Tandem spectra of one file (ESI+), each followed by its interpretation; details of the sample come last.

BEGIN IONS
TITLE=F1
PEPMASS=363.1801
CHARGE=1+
81.071 444 C6H9+
93.070 380 C7H9+
105.070 302 C8H9+
107.086 319 C8H11+
109.065 320 C7H9O+
119.086 395 C9H11+
121.101 301 C9H13+
133.101 299 C10H13+
135.080 275 C9H11O+
143.086 276 C11H11+
147.081 275 C10H11O+
157.101 351 C12H13+
169.101 274 C13H13+ (loss of C7H14O6)
171.117 349 C13H15+ (loss of C7H12O6)
173.096 294 C12H13O+ (loss of C8H14O5)
187.112 287 C13H15O+ (loss of C7H12O5)
197.133 276 C15H17+ (loss of C5H10O6)
199.112 270 C14H15O+ (loss of C6H12O5)
211.112 279 C15H15O+ (loss of C5H12O5)
215.107 325 C14H15O2+ (loss of C6H12O4)
225.127 309 C16H17O+ (loss of C4H10O5)
229.122 338
239.144 320 C17H19O+ (loss of C3H8O5)
243.138 370
257.154 457 C17H21O2+ (loss of C3H6O4)
267.138 284 C18H19O2+ (loss of C2H8O4)
271.133 367 C17H19O3+ (loss of C3H8O3)
271.169 378 C18H23O2+ (loss of C2H4O4)
281.154 321 C19H21O2+ (loss of CH6O4)
285.149 586 C18H21O3+ (loss of C2H6O3)
299.165 664 C19H23O3+ (loss of CH2O2 + H2O)
303.160 386 C18H23O4+ (loss of C2H4O2)
317.175 524 C19H25O4+ (loss of CH2O2)
327.159 599 C20H23O4+ (loss of 2 H2O)
345.170 999 C20H25O5+ (loss of H2O)
363.181 986 precursor
END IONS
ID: Ion C20H27O6+, likely [M+H]+ of C20H26O6; structure open. Retention 6.9 min.

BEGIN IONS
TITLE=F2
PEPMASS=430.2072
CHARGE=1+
81.071 603 C6H9+
91.055 510 C7H7+
93.070 999 C7H9+
95.050 438 C6H7O+
105.070 428 C8H9+
107.086 439 C8H11+
109.065 398 C7H9O+
110.097 650
119.086 512 C9H11+
121.065 548 C8H9O+
131.085 631 C10H11+
157.101 398 C12H13+
159.081 692 C11H11O+
177.091 400 C11H13O2+
215.107 501 C14H15O2+
229.123 407 C15H17O2+
233.117 414
257.118 443
261.111 424
275.127 673
285.112 428
303.122 673
317.137 663
321.132 575
331.116 458
335.148 914
345.133 434
349.164 404
353.158 498
363.142 951
367.176 456 C19H27O7+ (loss of CH5NO2)
377.155 503
377.203 406
381.156 827 C19H25O8+ (loss of CH7NO)
392.280 519
395.170 944 C20H27O8+ (loss of H2O + NH3)
END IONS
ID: Composition C20H32NO9+; not identified further. Retention 6.9 min.

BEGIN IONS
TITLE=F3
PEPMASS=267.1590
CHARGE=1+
81.071 175 C6H9+ (loss of C9H14O4)
93.070 129 C7H9+ (loss of C8H14O4)
95.086 145 C7H11+ (loss of C8H12O4)
105.070 148 C8H9+ (loss of C7H14O4)
107.086 145 C8H11+ (loss of C7H12O4)
109.065 115 C7H9O+ (loss of C8H14O3)
119.086 228 C9H11+ (loss of C6H12O4)
121.101 127 C9H13+ (loss of C6H10O4)
123.081 151 C8H11O+ (loss of C7H12O3)
133.101 172 C10H13+ (loss of C5H10O4)
135.081 112 C9H11O+ (loss of C6H12O3)
145.101 113 C11H13+ (loss of C4H10O4)
147.081 199 C10H11O+ (loss of C5H12O3)
147.117 141 C11H15+ (loss of C4H8O4)
149.096 105 C10H13O+ (loss of C5H10O3)
151.075 999 C9H11O2+ (loss of C6H12O2)
157.101 247 C12H13+ (loss of C3H10O4)
161.096 172 C11H13O+ (loss of C4H10O3)
161.133 109 C12H17+ (loss of C3H6O4)
165.091 146 C10H13O2+ (loss of C5H10O2)
171.117 215 C13H15+ (loss of C2H8O4)
175.076 166
175.112 218 C12H15O+ (loss of C3H8O3)
189.091 177 C12H13O2+ (loss of C3H10O2)
189.127 459 C13H17O+ (loss of C2H6O3)
193.086 546 C11H13O3+ (loss of C4H10O)
203.143 120 C14H19O+ (loss of CH2O2 + H2O)
207.101 215
207.137 109
211.097 255 C11H15O4+ (loss of C4H8)
217.122 145 C14H17O2+ (loss of CH6O2)
221.116 118
231.138 278 C15H19O2+ (loss of 2 H2O)
235.096 265
249.148 774 C15H21O3+ (loss of H2O)
267.159 832 precursor
END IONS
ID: Composition C15H23O4+; not identified further. Retention 6.9 min.

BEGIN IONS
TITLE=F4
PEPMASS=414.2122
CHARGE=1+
83.050 266 C5H7O+
95.050 240 C6H7O+
95.086 269 C7H11+
107.086 228 C8H11+
109.065 272 C7H9O+
133.101 247 C10H13+
165.091 284 C10H13O2+
183.102 283 C10H15O3+
213.128 256 C15H17O+
227.107 229 C15H15O2+ (loss of C5H17NO6)
231.102 251
241.122 267
245.117 275
255.138 303 C17H19O2+ (loss of C3H13NO6)
259.097 233
259.133 343
273.148 425 C17H21O3+ (loss of C3H11NO5)
287.128 373 C17H19O4+ (loss of C3H13NO4)
287.164 258 C18H23O3+ (loss of C2H9NO5)
291.123 236
301.144 558 C18H21O4+ (loss of C2H11NO4)
305.138 309 C17H21O5+ (loss of C3H11NO3)
315.159 355
319.118 297 C17H19O6+ (loss of C3H13NO2)
319.154 600 C18H23O5+ (loss of C2H9NO3)
329.138 291 C19H21O5+ (loss of CH11NO3)
333.170 569 C19H25O5+ (loss of CH7NO3)
337.163 255
347.149 539 C19H23O6+ (loss of CH9NO2)
351.181 444 C19H27O6+ (loss of CH5NO2)
361.164 548
365.122 299
365.160 514 C19H25O7+ (loss of CH7NO)
379.137 246
379.176 999 C20H27O7+ (loss of H2O + NH3)
397.190 349
END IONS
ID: Ion C20H32NO8+, likely [M+NH4]+ of C20H28O8; structure open. Retention 6.9 min.

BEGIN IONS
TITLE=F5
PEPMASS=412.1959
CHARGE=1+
107.086 208 C8H11+
145.101 169 C11H13+
157.101 185 C12H13+
171.117 216 C13H15+
211.112 175 C15H15O+
215.107 217 C14H15O2+ (loss of C6H15NO6)
229.123 253 C15H17O2+ (loss of C5H13NO6)
243.138 242 C16H19O2+ (loss of C4H11NO6)
257.119 262
271.134 350 C17H19O3+ (loss of C3H11NO5)
271.170 194 C18H23O2+ (loss of C2H7NO6)
275.130 219
285.114 223 C17H17O4+ (loss of C3H13NO4)
285.150 235 C18H21O3+ (loss of C2H9NO5)
289.145 272 C17H21O4+ (loss of C3H9NO4)
299.129 342 C18H19O4+ (loss of C2H11NO4)
299.166 212 C19H23O3+ (loss of CH7NO5)
303.125 223 C17H19O5+ (loss of C3H11NO3)
303.161 277
313.145 235 C19H21O4+ (loss of CH9NO4)
313.182 244
317.140 484 C18H21O5+ (loss of C2H9NO3)
317.177 214 C19H25O4+ (loss of CH5NO4)
327.161 168
331.156 437 C19H23O5+ (loss of CH7NO3)
331.192 218
335.151 314
345.135 404 C19H21O6+ (loss of CH9NO2)
349.166 495 C19H25O6+ (loss of CH5NO2)
359.150 349 C20H23O6+ (loss of 2 H2O + NH3)
359.188 357
363.146 539 C19H23O7+ (loss of CH7NO)
377.161 999 C20H25O7+ (loss of H2O + NH3)
377.199 392
395.168 552
395.210 193
END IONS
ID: Ion C20H30NO8+, likely [M+NH4]+ of C20H26O8; structure open. Retention 6.9 min.

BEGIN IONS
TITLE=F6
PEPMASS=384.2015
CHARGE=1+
93.070 174 C7H9+
95.086 140 C7H11+
107.086 184 C8H11+
145.101 158 C11H13+
157.101 145 C12H13+
159.117 152 C12H15+
173.096 140 C12H13O+
201.091 167 C13H13O2+ (loss of C6H17NO5)
215.107 175
229.122 241
243.138 295 C16H19O2+ (loss of C3H11NO5)
247.133 173 C15H19O3+ (loss of C4H11NO4)
257.118 156 C16H17O3+ (loss of C3H13NO4)
257.153 202
261.149 169 C16H21O3+ (loss of C3H9NO4)
271.133 236 C17H19O3+ (loss of C2H11NO4)
275.128 174 C16H19O4+ (loss of C3H11NO3)
275.161 152
285.149 251 C18H21O3+ (loss of CH9NO4)
289.108 204 C16H17O5+ (loss of C3H13NO2)
289.144 383 C17H21O4+ (loss of C2H9NO3)
303.159 440 C18H23O4+ (loss of CH7NO3)
307.118 139 C16H19O6+ (loss of C3H11NO)
307.155 410 C17H23O5+ (loss of C2H7NO2)
317.139 305 C18H21O5+ (loss of CH9NO2)
321.133 184
321.170 400 C18H25O5+ (loss of CH5NO2)
331.154 545 C19H23O5+ (loss of 2 H2O + NH3)
331.191 159
335.112 191
335.150 371 C18H23O6+ (loss of CH7NO)
349.127 189
349.165 999 C19H25O6+ (loss of H2O + NH3)
349.202 163
367.138 179
367.175 578 C19H27O7+ (loss of NH3)
END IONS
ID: Ion C19H30NO7+, likely [M+NH4]+ of C19H26O7; structure open. Retention 6.9 min.

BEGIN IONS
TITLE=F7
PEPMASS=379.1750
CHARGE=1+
81.071 335 C6H9+
93.070 348 C7H9+
95.050 327 C6H7O+
105.070 350 C8H9+
107.086 323 C8H11+
109.065 360 C7H9O+
119.086 361 C9H11+
145.101 426 C11H13+
157.101 366 C12H13+
159.117 422 C12H15+
171.117 347 C13H15+
175.111 333
185.096 369 C13H13O+ (loss of C7H14O6)
187.112 347 C13H15O+ (loss of C7H12O6)
199.112 330 C14H15O+ (loss of C6H12O6)
213.128 410 C15H17O+ (loss of C5H10O6)
215.106 322 C14H15O2+ (loss of C6H12O5)
227.108 346 C15H15O2+ (loss of C5H12O5)
227.143 385 C16H19O+ (loss of C4H8O6)
241.122 589 C16H17O2+ (loss of C4H10O5)
255.138 502 C17H19O2+ (loss of C3H8O5)
259.133 385 C16H19O3+ (loss of C4H8O4)
269.154 454 C18H21O2+ (loss of C2H6O5)
273.149 481 C17H21O3+ (loss of C3H6O4)
283.133 526 C18H19O3+ (loss of C2H8O4)
287.128 379 C17H19O4+ (loss of C3H8O3)
297.149 324 C19H21O3+ (loss of CH6O4)
301.144 645 C18H21O4+ (loss of C2H6O3)
315.159 692 C19H23O4+ (loss of CH2O2 + H2O)
319.155 386 C18H23O5+ (loss of C2H4O2)
333.170 568 C19H25O5+ (loss of CH2O2)
343.154 533
347.151 360
361.165 723 C20H25O6+ (loss of H2O)
362.168 330
379.176 999 precursor
END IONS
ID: Composition C20H27O7+; not identified further. Retention 7.0 min.

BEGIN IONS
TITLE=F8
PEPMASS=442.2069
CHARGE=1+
107.086 185 C8H11+
117.091 999 C6H13O2+
119.086 161 C9H11+
135.080 160 C9H11O+
175.133 382 C9H19O3+
203.108 156 C13H15O2+
227.107 187 C15H15O2+
229.122 164 C15H17O2+
241.122 181
245.117 179
269.117 216
273.113 197
283.133 155 C18H19O3+ (loss of C3H13NO6)
287.128 251
297.112 156 C18H17O4+ (loss of C3H15NO5)
301.144 223 C18H21O4+ (loss of C3H11NO5)
305.139 166 C17H21O5+ (loss of C4H11NO4)
315.123 287 C18H19O5+ (loss of C3H13NO4)
319.154 216 C18H23O5+ (loss of C3H9NO4)
329.138 315 C19H21O5+ (loss of C2H11NO4)
329.175 219 C20H25O4+ (loss of CH7NO5)
333.133 238
343.154 176 C20H23O5+ (loss of CH9NO4)
347.149 386 C19H23O6+ (loss of C2H9NO3)
357.133 163
361.165 273 C20H25O6+ (loss of CH7NO3)
361.202 158
365.159 215
375.143 410
379.175 338
389.151 194
389.201 285
393.154 376
407.166 558
407.210 215
425.182 259 C21H29O9+ (loss of NH3)
END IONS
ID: Ion C21H32NO9+, likely [M+NH4]+ of C21H28O9; structure open. Retention 7.0 min.

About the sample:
Source given for the study: environmental samples
Instrument: Q Exactive
Preparation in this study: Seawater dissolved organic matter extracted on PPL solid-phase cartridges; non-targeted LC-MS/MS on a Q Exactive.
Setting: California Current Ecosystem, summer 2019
Extract: PPL solid-phase extraction
Material: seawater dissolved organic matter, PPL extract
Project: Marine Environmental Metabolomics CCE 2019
